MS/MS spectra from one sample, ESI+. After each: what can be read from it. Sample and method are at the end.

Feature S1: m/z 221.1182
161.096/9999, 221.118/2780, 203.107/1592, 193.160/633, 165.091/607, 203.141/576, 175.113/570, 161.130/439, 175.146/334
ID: Composition C13H17O3+; not identified further. Confidence 1.00. Retention time: 1101 s.
Fragment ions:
- 161.096 C11H13O+
- 165.091 C10H13O2+
- 175.113 C12H15O+
- 203.107 C13H15O2+
- 221.118 precursor

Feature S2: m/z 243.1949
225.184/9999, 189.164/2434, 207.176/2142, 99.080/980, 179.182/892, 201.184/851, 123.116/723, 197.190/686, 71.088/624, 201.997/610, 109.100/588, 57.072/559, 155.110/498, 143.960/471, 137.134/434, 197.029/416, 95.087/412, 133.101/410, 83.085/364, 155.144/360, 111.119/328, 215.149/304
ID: C14H27O3+; most likely C14H26O3 as [M+H]+. No structure assigned. Likely class: Fatty Acyls. Confidence 0.90. Retention time: 1182 s.
Fragment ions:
- 95.087 C7H11+
- 99.080 C6H11O+
- 109.100 C8H13+
- 123.116 C9H15+
- 133.101 C10H13+
- 137.134 C10H17+
- 189.164 C14H21+
- 197.190 C13H25O+
- 201.184 C12H25O2+
- 207.176 C14H23O+
- 225.184 C14H25O2+

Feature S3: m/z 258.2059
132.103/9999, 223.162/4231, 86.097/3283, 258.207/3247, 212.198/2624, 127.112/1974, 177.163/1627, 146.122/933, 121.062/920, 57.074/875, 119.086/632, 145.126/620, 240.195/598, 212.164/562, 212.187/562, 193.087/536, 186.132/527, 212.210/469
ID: C14H28NO3+; most likely C14H27NO3 as [M+H]+. No structure assigned. Likely class: Carboxylic acids and derivatives. Confidence 0.91. Retention time: 1124 s.
Possible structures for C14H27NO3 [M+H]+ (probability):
- Leu-C8:0, CCCCCCCC(=O)NC(CC(C)C)C(=O)O, p=8%
- 3-methyl-2-(octanoylamino)pentanoic acid, CCCCCCCC(=O)NC(C(=O)O)C(C)CC (in silico), p=4%
- other, p=88%
Fragment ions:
- 86.097 C5H12N+
- 119.086 C9H11+
- 127.112 C8H15O+
- 132.103 C6H14NO2+
- 177.163 C13H21+
- 212.164 C12H22NO2+
- 240.195 C14H26NO2+
- 258.207 precursor

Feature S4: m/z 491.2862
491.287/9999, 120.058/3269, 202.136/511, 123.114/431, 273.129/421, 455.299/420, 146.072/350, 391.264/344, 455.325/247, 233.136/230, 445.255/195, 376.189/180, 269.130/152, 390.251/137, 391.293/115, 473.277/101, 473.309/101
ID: Not annotated. Retention time: 1108 s.

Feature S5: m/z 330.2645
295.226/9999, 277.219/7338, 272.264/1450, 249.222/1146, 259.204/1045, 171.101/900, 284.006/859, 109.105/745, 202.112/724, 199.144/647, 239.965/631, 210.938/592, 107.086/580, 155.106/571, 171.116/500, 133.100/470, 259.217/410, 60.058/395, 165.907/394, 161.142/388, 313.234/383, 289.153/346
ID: C18H36NO4+; most likely C18H32O4 as [M+NH4]+. No structure assigned. Confidence 0.93. Retention time: 1211 s.
Fragment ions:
- 107.086 C8H11+
- 155.106 C9H15O2+
- 171.101 C9H15O3+
- 171.116 C13H15+
- 249.222 C17H29O+
- 259.204 C18H27O+
- 277.219 C18H29O2+
- 295.226 C18H31O3+

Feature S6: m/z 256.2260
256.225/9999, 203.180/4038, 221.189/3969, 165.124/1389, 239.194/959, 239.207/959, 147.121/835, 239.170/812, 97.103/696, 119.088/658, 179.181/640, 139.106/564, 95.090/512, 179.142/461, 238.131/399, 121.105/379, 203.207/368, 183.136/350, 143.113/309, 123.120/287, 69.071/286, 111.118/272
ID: Composition C15H30NO2+; not identified further. Confidence 0.94. Retention time: 1152 s.
Fragment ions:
- 69.071 C5H9+
- 111.118 C8H15+
- 179.142 C12H19O+
- 179.181 C13H23+
- 203.180 C15H23+
- 221.189 C15H25O+
- 256.225 precursor

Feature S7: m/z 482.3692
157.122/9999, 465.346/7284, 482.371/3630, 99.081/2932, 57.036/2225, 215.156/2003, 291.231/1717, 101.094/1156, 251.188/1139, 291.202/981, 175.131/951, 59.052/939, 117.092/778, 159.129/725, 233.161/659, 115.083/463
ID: C24H52NO8+; most likely C24H48O8 as [M+NH4]+. No structure assigned. Confidence 0.94. Retention time: 1165 s.
Possible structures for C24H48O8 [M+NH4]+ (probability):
- C=CCOCC(C)OCC(C)OCC(C)OCC(C)OCC(C)OCC(C)OCC(C)O (in silico), p=17%
- C=CCOC(C)COC(C)COC(C)COC(C)COC(C)COC(C)COC(C)CO (in silico), p=3%
- other, p=80%
Fragment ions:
- 99.081 C6H11O+
- 117.092 C6H13O2+
- 157.122 C9H17O2+
- 465.346 C24H49O8+
- 482.371 precursor

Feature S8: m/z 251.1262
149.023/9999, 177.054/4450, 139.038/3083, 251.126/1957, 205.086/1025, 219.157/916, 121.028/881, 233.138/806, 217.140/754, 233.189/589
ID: C14H19O4+; most likely C14H18O4 as [M+H]+. No structure assigned. Likely class: Benzene and substituted derivatives. Confidence 0.95. Retention time: 1239 s.
Fragment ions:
- 121.028 C7H5O2+
- 139.038 C7H7O3+
- 149.023 C8H5O3+
- 177.054 C10H9O3+
- 205.086 C12H13O3+
- 251.126 precursor

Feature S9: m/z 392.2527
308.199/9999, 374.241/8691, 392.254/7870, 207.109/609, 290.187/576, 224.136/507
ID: C21H34N3O4+; most likely C21H33N3O4 as [M+H]+. No structure assigned. Likely class: Benzene and substituted derivatives. Confidence 0.99. Retention time: 1221 s.
Possible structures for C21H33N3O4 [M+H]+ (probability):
- CC(C)(C)C(=O)Nc1cc(NC(=O)C(C)(C)C)c(O)c(NC(=O)C(C)(C)C)c1 (in silico), p=4%
- CC(C)CC(=O)Nc1cc(NC(=O)CC(C)C)c(O)c(NC(=O)CC(C)C)c1 (in silico), p=4%
- CCCCC(=O)Nc1cc(NC(=O)CCCC)c(O)c(NC(=O)CCCC)c1 (in silico), p=3%
- other, p=89%
Fragment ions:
- 290.187 C16H24N3O2+
- 374.241 C21H32N3O3+
- 392.254 precursor

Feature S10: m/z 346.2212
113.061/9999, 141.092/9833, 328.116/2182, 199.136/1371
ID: C17H32NO6+; most likely C17H28O6 as [M+NH4]+. No structure assigned. Confidence 0.97. Retention time: 1258 s.
Fragment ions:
- 113.061 C6H9O2+
- 141.092 C8H13O2+

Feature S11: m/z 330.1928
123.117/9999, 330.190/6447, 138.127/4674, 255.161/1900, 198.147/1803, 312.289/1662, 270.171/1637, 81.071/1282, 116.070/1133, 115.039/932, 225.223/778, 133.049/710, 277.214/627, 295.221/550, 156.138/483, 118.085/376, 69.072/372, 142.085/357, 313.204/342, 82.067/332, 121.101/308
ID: C16H28NO6+; most likely C16H27NO6 as [M+H]+. No structure assigned. Confidence 0.97. Retention time: 1135 s.
Fragment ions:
- 81.071 C6H9+
- 115.039 C5H7O3+
- 116.070 C5H10NO2+
- 123.117 C9H15+
- 133.049 C5H9O4+
- 138.127 C9H16N+
- 156.138 C9H18NO+
- 198.147 C11H20NO2+
- 255.161 C14H23O4+
- 270.171 C14H24NO4+
- 330.190 precursor

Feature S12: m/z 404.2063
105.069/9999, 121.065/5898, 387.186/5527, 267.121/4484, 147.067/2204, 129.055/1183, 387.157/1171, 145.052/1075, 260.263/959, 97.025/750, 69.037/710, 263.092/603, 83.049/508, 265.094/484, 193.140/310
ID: C22H30NO6+; most likely C22H26O6 as [M+NH4]+. No structure assigned. Confidence 0.97. Retention time: 1093 s.
Possible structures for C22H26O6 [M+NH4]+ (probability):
- Cc1ccc(C2OC3COC(c4ccc(C)cc4)OC3C(C(O)CO)O2)cc1, p=47%
- Cc1cccc(C2OC3COC(c4cccc(C)c4)OC3C(C(O)CO)O2)c1, p=6%
- Cc1ccccc1C1OC2COC(c3ccccc3C)OC2C(C(O)CO)O1, p=5%
- Cc1ccc(C2OCC(C3OC(c4ccc(C)cc4)OC3C(O)CO)O2)cc1, p=4%
- other, p=38%
Fragment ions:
- 83.049 C5H7O+
- 105.069 C8H9+
- 121.065 C8H9O+
- 129.055 C6H9O3+
- 147.067 C6H11O4+
- 263.092 C14H15O5+
- 267.121 C14H19O5+

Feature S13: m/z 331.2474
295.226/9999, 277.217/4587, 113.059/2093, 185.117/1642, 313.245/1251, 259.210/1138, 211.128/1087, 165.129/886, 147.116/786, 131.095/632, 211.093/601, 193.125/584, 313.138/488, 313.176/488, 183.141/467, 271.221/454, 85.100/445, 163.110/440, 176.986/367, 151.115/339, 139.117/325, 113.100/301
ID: C18H35O5+; most likely C18H34O5 as [M+H]+. No structure assigned. Likely class: Fatty Acyls. Confidence 0.93. Retention time: 1095 s.
Fragment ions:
- 85.100 C6H13+
- 113.059 C6H9O2+
- 147.116 C11H15+
- 165.129 C11H17O+
- 185.117 C10H17O3+
- 277.217 C18H29O2+
- 295.226 C18H31O3+

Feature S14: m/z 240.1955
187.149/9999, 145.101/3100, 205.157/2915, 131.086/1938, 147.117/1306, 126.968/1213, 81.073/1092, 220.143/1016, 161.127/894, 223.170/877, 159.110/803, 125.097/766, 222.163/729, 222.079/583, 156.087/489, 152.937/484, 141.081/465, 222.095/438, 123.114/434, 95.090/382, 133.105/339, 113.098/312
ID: Composition C14H26NO2+; not identified further. Confidence 1.00. Retention time: 1178 s.
Possible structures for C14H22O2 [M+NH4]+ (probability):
- Rishitin, C=C(C)C1CCC2=C(C1)C(C)C(O)C(O)C2, p=18%
- other, p=82%
Fragment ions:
- 125.097 C8H13O+
- 131.086 C10H11+
- 145.101 C11H13+
- 147.117 C11H15+
- 187.149 C14H19+
- 205.157 C14H21O+
- 223.170 C14H23O2+

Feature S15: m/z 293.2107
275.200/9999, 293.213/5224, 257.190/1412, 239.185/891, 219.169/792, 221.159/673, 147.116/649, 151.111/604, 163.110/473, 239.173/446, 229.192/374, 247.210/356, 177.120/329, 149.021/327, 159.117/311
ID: C18H29O3+; most likely C18H28O3 as [M+H]+. No structure assigned. Confidence 0.93. Retention time: 1112 s.
Fragment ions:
- 147.116 C11H15+
- 151.111 C10H15O+
- 257.190 C18H25O+
- 275.200 C18H27O2+
- 293.213 precursor

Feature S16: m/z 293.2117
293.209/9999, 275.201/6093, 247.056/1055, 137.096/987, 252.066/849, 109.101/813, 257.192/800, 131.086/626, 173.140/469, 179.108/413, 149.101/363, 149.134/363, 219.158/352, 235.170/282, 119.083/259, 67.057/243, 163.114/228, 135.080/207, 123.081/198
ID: Composition C18H29O3+; not identified further. Confidence 0.98. Retention time: 1175 s.
Fragment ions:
- 109.101 C8H13+
- 131.086 C10H11+
- 137.096 C9H13O+
- 149.134 C11H17+
- 179.108 C11H15O2+
- 235.170 C15H23O2+
- 257.192 C18H25O+
- 275.201 C18H27O2+
- 293.209 precursor

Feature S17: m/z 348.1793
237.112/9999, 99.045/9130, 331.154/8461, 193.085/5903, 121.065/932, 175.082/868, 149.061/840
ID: C19H26NO5+; most likely C19H22O5 as [M+NH4]+. No structure assigned. Confidence 0.98. Retention time: 1291 s.
Possible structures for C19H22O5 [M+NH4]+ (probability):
- O=C(CCOCCOc1ccccc1)OCCOc1ccccc1 (in silico), p=19%
- other, p=81%
Fragment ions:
- 99.045 C5H7O2+
- 121.065 C8H9O+
- 149.061 C9H9O2+
- 193.085 C11H13O3+
- 237.112 C13H17O4+
- 331.154 C19H23O5+

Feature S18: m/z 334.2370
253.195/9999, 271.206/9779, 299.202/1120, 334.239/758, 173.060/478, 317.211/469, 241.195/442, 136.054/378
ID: Composition C20H32NO3+; not identified further. Confidence 0.94. Retention time: 1254 s.
Fragment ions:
- 173.060 C11H9O2+
- 241.195 C18H25+
- 253.195 C19H25+
- 271.206 C19H27O+
- 299.202 C20H27O2+
- 317.211 C20H29O3+
- 334.239 precursor

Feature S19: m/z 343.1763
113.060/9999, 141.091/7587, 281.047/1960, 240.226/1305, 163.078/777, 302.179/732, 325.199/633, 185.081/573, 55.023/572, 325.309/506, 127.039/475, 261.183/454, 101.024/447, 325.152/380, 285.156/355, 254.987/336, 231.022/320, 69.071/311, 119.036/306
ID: Composition C17H27O7+; not identified further. Another ion of the same compound would help confirm this. Confidence 0.90. Retention time: 1223 s.
Fragment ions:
- 101.024 C4H5O3+
- 113.060 C6H9O2+
- 127.039 C6H7O3+
- 141.091 C8H13O2+
- 185.081 C9H13O4+

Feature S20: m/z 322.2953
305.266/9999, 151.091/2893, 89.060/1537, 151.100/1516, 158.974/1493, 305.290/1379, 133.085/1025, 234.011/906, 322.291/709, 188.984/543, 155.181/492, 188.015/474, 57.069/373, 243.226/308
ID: C17H40NO4+; most likely C17H36O4 as [M+NH4]+. No structure assigned. Likely class: Organooxygen compounds. Confidence 0.94. Retention time: 1296 s.
Possible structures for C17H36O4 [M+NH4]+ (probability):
- 2-[2-(2-undecoxyethoxy)ethoxy]ethanol, CCCCCCCCCCCOCCOCCOCCO, p=40%
- 2-[2-[2-(9-methyldecoxy)ethoxy]ethoxy]ethanol, CC(C)CCCCCCCCOCCOCCOCCO, p=8%
- 2-[2-[2-(8-methyldecoxy)ethoxy]ethoxy]ethanol, CCC(C)CCCCCCCOCCOCCOCCO, p=4%
- other, p=48%
Fragment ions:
- 155.181 C11H23+
- 305.266 C17H37O4+

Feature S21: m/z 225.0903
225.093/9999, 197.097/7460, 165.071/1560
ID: Composition C15H13O2+; not identified further. Confidence 1.00. Retention time: 1200 s.
Possible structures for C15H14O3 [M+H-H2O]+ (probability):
- methyl 2-hydroxy-2,2-diphenylacetate, COC(=O)C(O)(c1ccccc1)c1ccccc1, p=49%
- other, p=51%
Fragment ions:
- 165.071 C13H9+
- 197.097 C14H13O+
- 225.093 precursor

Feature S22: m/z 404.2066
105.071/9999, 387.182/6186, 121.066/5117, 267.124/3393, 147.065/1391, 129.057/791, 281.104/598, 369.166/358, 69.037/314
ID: C22H30NO6+; most likely C22H26O6 as [M+NH4]+. No structure assigned. Confidence 0.99. Retention time: 1129 s.
Possible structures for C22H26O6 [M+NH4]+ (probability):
- Cc1ccc(C2OC3COC(c4ccc(C)cc4)OC3C(C(O)CO)O2)cc1, p=47%
- Cc1cccc(C2OC3COC(c4cccc(C)c4)OC3C(C(O)CO)O2)c1, p=6%
- Cc1ccccc1C1OC2COC(c3ccccc3C)OC2C(C(O)CO)O1, p=5%
- Cc1ccc(C2OCC(C3OC(c4ccc(C)cc4)OC3C(O)CO)O2)cc1, p=4%
- other, p=38%
Fragment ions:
- 105.071 C8H9+
- 121.066 C8H9O+
- 147.065 C6H11O4+
- 267.124 C14H19O5+
- 281.104 C14H17O6+
- 387.182 C22H27O6+

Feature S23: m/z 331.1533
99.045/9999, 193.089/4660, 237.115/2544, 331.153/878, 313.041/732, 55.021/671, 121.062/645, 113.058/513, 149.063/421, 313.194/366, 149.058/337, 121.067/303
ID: Composition C19H23O5+; not identified further. Another ion of the same compound would help confirm this. Confidence 0.95. Retention time: 1293 s.
Fragment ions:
- 99.045 C5H7O2+
- 113.058 C6H9O2+
- 331.153 precursor

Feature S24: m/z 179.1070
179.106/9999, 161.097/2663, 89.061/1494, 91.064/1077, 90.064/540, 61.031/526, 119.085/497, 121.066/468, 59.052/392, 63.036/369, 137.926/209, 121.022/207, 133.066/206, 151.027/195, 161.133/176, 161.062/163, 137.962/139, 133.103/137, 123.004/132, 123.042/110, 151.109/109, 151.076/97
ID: C11H15O2+; most likely C11H14O2 as [M+H]+. No structure assigned. Confidence 0.92. Retention time: 1294 s.
Fragment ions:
- 119.085 C9H11+
- 121.066 C8H9O+
- 133.066 C9H9O+
- 133.103 C10H13+
- 161.097 C11H13O+
- 179.106 precursor

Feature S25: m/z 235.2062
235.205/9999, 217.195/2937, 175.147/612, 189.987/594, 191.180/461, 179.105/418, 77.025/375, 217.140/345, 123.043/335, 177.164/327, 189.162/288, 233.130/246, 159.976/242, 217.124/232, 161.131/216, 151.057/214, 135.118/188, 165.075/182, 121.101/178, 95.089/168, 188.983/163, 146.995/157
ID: Composition C16H27O+; not identified further. Confidence 0.95. Retention time: 1109 s.
Possible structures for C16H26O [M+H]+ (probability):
- CCCC1OC2CCCCC2C2=CCCCC21, p=14%
- CC(C)C1OC2CCCCC2C2=CCCCC21, p=10%
- CC1=C(CO)CC23CC1C(C)(C)C2CCC3C, p=3%
- other, p=73%
Fragment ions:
- 121.101 C9H13+
- 135.118 C10H15+
- 177.164 C13H21+
- 189.162 C14H21+
- 191.180 C14H23+
- 217.195 C16H25+
- 235.205 precursor

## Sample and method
Mass spectrometer: TripleTOF 5600
Sample metadata: treatment: 5.13 M NaCl; run type: medium control; method: TripleTOF 5600+ positive, Phenyl-Hexyl nanoLC; material: culture medium
Dataset: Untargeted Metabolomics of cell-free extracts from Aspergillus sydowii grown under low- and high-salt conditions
